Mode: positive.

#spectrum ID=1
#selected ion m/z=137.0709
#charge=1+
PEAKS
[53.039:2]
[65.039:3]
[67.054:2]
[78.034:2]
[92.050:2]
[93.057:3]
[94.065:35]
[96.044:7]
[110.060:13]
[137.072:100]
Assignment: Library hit: 1-Methylnicotinamide; C7H9N2O; [M]+; c1(C(N)=O)ccc[n+](C)c1. Belongs to Pyridines and derivatives. Elutes at 1257 s.
Assigned peaks: 53.039 C4H5+; 65.039 C5H5+; 67.054 C5H7+; 78.034 C5H4N+; 92.050 C6H6N+; 94.065 C6H8N+; 96.044 C5H6NO+; 110.060 C6H8NO+; 137.072 C7H9N2O+ (precursor)

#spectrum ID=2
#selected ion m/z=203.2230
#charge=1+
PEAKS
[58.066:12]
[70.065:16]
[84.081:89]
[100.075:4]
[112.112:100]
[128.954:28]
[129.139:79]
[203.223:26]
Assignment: C10H26N4, seen as [M+H]+. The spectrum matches Spermine, NCCCNCCCCNCCCN (MSI level 2). A positional isomer or stereoisomer could give the same spectrum. (Organonitrogen compounds). Elutes at 1262 s.
Assigned peaks: 58.066 C3H8N+; 70.065 C4H8N+; 84.081 C5H10N+; 129.139 C7H17N2+ (*CCCCNCCCN); 203.223 C10H27N4+ (precursor)

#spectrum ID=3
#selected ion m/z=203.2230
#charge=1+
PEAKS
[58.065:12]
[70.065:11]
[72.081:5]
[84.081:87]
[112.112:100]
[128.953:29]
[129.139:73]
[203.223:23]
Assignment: [M+H]+, C10H26N4, NCCCNCCCCNCCCN, Spermine [level 2]. Belongs to Organic nitrogen compounds / Organonitrogen compounds. Elutes at 1278 s.
Assigned peaks: 58.065 C3H8N+; 70.065 C4H8N+; 72.081 C4H10N+; 84.081 C5H10N+; 129.139 C7H17N2+ (*CCCCNCCCN); 203.223 C10H27N4+ (precursor)

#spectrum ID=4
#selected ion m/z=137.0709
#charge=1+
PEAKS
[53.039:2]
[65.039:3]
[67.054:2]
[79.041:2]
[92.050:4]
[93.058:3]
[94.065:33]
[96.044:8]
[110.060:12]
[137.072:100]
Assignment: Level 2: 1-Methylnicotinamide | C7H9N2O | [M]+ | C[n+]1cccc(C(N)=O)c1 Stereochemistry is not determined. Compound class: Organoheterocyclic compounds / Pyridines and derivatives. Elutes at 1287 s.
Assigned peaks: 53.039 C4H5+; 65.039 C5H5+; 67.054 C5H7+; 92.050 C6H6N+; 94.065 C6H8N+; 96.044 C5H6NO+; 110.060 C6H8NO+; 137.072 C7H9N2O+ (precursor)

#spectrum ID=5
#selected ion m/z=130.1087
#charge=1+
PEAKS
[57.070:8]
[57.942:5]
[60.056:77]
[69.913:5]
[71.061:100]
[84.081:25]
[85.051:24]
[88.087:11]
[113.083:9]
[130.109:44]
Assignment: Formula only (level 4): C4H11N5, [M+H]+. Elutes at 1310 s.
Assigned peaks: 71.061 C3H7N2+; 88.087 C3H10N3+; 113.083 C4H9N4+; 130.109 C4H12N5+ (precursor)

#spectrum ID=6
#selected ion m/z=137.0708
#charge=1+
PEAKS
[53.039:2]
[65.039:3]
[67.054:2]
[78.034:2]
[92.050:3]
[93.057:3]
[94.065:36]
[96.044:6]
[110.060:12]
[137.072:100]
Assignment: C7H9N2O, seen as [M]+. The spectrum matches 1-Methylnicotinamide, C[n+]1cccc(C(N)=O)c1 (MSI level 2). Compound class: Organoheterocyclic compounds > Pyridines and derivatives. Elutes at 1319 s.
Assigned peaks: 53.039 C4H5+; 65.039 C5H5+; 67.054 C5H7+; 78.034 C5H4N+; 92.050 C6H6N+; 94.065 C6H8N+; 96.044 C5H6NO+; 110.060 C6H8NO+; 137.072 C7H9N2O+ (precursor)

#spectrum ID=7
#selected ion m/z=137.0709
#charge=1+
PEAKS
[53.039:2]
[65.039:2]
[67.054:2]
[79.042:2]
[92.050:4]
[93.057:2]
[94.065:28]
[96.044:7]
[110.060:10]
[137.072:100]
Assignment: [M]+ of 1-Methylnicotinamide (C7H9N2O); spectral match. C[n+]1cccc(C(N)=O)c1 A positional isomer or stereoisomer could give the same spectrum. Class: Organoheterocyclic compounds / Pyridines and derivatives. Elutes at 1334 s.
Assigned peaks: 53.039 C4H5+; 65.039 C5H5+; 67.054 C5H7+; 92.050 C6H6N+; 94.065 C6H8N+; 96.044 C5H6NO+; 110.060 C6H8NO+; 137.072 C7H9N2O+ (precursor)

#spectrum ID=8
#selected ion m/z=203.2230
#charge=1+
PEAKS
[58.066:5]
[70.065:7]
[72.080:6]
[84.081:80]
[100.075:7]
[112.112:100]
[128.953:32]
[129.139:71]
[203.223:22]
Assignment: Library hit: Spermine; C10H26N4; [M+H]+; NCCCNCCCCNCCCN. Compound class: Organic nitrogen compounds > Organonitrogen compounds. Elutes at 1341 s.
Assigned peaks: 58.066 C3H8N+; 70.065 C4H8N+; 72.080 C4H10N+; 84.081 C5H10N+; 129.139 C7H17N2+ (*CCCCNCCCN); 203.223 C10H27N4+ (precursor)

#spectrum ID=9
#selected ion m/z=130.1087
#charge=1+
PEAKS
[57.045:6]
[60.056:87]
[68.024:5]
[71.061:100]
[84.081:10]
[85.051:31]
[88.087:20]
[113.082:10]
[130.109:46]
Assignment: Formula C4H11N5 ([M+H]+), rings plus double bonds: 2. No structure assigned. Elutes at 1342 s.
Assigned peaks: 57.045 C2H5N2+; 71.061 C3H7N2+; 88.087 C3H10N3+; 113.082 C4H9N4+; 130.109 C4H12N5+ (precursor)

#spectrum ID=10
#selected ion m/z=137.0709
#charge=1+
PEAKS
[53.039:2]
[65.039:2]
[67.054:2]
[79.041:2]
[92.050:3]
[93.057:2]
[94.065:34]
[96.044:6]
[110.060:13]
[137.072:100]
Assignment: Putatively 1-Methylnicotinamide (C7H9N2O, [M]+): C[n+]1cccc(C(N)=O)c1 Regioisomers cannot be ruled out by MS2. Belongs to Pyridines and derivatives. Elutes at 1350 s.
Assigned peaks: 53.039 C4H5+; 65.039 C5H5+; 67.054 C5H7+; 92.050 C6H6N+; 94.065 C6H8N+; 96.044 C5H6NO+; 110.060 C6H8NO+; 137.072 C7H9N2O+ (precursor)

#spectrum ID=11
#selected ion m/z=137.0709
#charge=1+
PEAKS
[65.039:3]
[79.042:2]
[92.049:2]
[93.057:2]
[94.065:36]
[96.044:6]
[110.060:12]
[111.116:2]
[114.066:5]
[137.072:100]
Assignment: [M]+ of 1-Methylnicotinamide (C7H9N2O); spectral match. NC(=O)c1ccc[n+](C)c1. Belongs to Organoheterocyclic compounds / Pyridines and derivatives. Elutes at 1366 s.
Assigned peaks: 65.039 C5H5+; 92.049 C6H6N+; 94.065 C6H8N+; 96.044 C5H6NO+; 110.060 C6H8NO+; 137.072 C7H9N2O+ (precursor)

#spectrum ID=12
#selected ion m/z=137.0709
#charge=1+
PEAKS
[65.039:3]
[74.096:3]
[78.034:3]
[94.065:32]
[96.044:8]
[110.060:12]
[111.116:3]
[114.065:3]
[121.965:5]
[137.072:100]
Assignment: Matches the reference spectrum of 1-Methylnicotinamide. Formula C7H9N2O, ion [M]+, structure c1cc(C(N)=O)c[n+](C)c1. Belongs to Organoheterocyclic compounds > Pyridines and derivatives. Elutes at 1381 s.
Assigned peaks: 65.039 C5H5+; 78.034 C5H4N+; 94.065 C6H8N+; 96.044 C5H6NO+; 110.060 C6H8NO+; 137.072 C7H9N2O+ (precursor)

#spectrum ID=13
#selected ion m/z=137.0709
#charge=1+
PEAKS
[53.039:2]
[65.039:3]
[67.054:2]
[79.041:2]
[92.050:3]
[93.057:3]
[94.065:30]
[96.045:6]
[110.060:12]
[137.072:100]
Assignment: Putatively 1-Methylnicotinamide (C7H9N2O, [M]+): C[n+]1cccc(C(N)=O)c1 Isomers are not excluded. Compound class: Organoheterocyclic compounds > Pyridines and derivatives. Elutes at 1397 s.
Assigned peaks: 53.039 C4H5+; 65.039 C5H5+; 67.054 C5H7+; 92.050 C6H6N+; 94.065 C6H8N+; 96.045 C5H6NO+; 110.060 C6H8NO+; 137.072 C7H9N2O+ (precursor)

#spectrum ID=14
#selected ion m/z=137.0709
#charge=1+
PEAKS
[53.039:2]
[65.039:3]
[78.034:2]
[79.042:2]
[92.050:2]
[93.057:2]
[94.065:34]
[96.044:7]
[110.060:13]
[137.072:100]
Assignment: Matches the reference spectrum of 1-Methylnicotinamide. Formula C7H9N2O, ion [M]+, structure c1c(C(N)=O)ccc[n+]1C. Compound class: Organoheterocyclic compounds / Pyridines and derivatives. Elutes at 1412 s.
Assigned peaks: 53.039 C4H5+; 65.039 C5H5+; 78.034 C5H4N+; 92.050 C6H6N+; 94.065 C6H8N+; 96.044 C5H6NO+; 110.060 C6H8NO+; 137.072 C7H9N2O+ (precursor)

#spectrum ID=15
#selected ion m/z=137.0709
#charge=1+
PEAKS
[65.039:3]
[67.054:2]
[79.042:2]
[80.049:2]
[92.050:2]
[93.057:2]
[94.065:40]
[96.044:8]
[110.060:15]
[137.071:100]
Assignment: Putatively 1-Methylnicotinamide (C7H9N2O, [M]+): C[n+]1cccc(C(N)=O)c1. Belongs to Organoheterocyclic compounds > Pyridines and derivatives. Elutes at 1428 s.
Assigned peaks: 65.039 C5H5+; 67.054 C5H7+; 80.049 C5H6N+; 92.050 C6H6N+; 94.065 C6H8N+; 96.044 C5H6NO+; 110.060 C6H8NO+; 137.071 C7H9N2O+ (precursor)

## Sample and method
Source: Homo sapiens
MS platform: Q Exactive
Run details: smoking: NonSmoker; material: urine; clinical group: resistant hypertension patients; method: pHILIC, Q Exactive, positive mode MS/MS; extract: chloroform/methanol/water (1:3:1)
Project: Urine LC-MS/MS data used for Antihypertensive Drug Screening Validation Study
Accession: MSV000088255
